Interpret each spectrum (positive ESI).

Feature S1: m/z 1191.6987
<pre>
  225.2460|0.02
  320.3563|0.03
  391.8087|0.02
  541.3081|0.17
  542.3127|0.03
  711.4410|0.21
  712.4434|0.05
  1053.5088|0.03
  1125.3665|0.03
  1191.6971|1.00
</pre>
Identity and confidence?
No confident match or formula. Observed at 481 s.

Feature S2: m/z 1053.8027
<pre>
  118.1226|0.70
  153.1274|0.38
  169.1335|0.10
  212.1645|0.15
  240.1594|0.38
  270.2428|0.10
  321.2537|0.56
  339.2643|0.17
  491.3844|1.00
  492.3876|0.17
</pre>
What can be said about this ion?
The ion is C58H109N4O12+. Class: Carboxylic acids and derivatives. Estimated probability 0.91. Observed at 490 s.
Fragment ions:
  118.1226 C6H16NO+
  153.1274 C10H17O+
  169.1335 C9H17N2O+
  212.1645 C12H22NO2+
  240.1594 C13H22NO3+
  270.2428 C16H32NO2+
  321.2537 C19H33N2O2+
  339.2643 C19H35N2O3+
  491.3844 C29H51N2O4+

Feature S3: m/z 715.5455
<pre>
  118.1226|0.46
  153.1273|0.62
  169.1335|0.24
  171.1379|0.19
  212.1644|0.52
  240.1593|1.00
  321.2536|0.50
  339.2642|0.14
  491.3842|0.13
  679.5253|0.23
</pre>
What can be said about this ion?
C39H75N2O9+; most likely C39H74N2O9 as [M+H]+. No structure assigned. Estimated probability 0.90. Observed at 496 s.
Fragment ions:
  118.1226 C6H16NO+
  153.1273 C10H17O+
  169.1335 C9H17N2O+
  171.1379 C10H19O2+
  212.1644 C12H22NO2+
  240.1593 C13H22NO3+
  321.2536 C19H33N2O2+
  339.2642 C19H35N2O3+
  679.5253 C39H71N2O7+

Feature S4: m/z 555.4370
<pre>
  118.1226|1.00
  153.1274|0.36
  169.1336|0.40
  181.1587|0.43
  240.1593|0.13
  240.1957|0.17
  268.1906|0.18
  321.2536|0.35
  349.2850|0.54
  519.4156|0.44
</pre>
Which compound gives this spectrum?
C31H59N2O6+; most likely C31H58N2O6 as [M+H]+. No structure assigned. Class: Carboxylic acids and derivatives. Estimated probability 0.96. Observed at 508 s.
Fragment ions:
  118.1226 C6H16NO+
  153.1274 C10H17O+
  169.1336 C9H17N2O+
  181.1587 C12H21O+
  240.1593 C13H22NO3+
  240.1957 C14H26NO2+
  268.1906 C15H26NO3+
  321.2536 C19H33N2O2+
  349.2850 C21H37N2O2+
  519.4156 C31H55N2O4+

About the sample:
Organism or sample type: Variovorax sp. YR634
MS platform: Q Exactive
Preparation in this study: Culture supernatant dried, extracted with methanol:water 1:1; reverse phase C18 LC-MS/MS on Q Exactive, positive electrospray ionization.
Material: culture supernatant
Method: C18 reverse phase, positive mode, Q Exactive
Extract: methanol-water (1:1)
Strain: Variovorax sp. YR634
Medium: R2A
Project: Populus trees 153 microbial isolates
Tags: Populus tree, Plant-microbiome
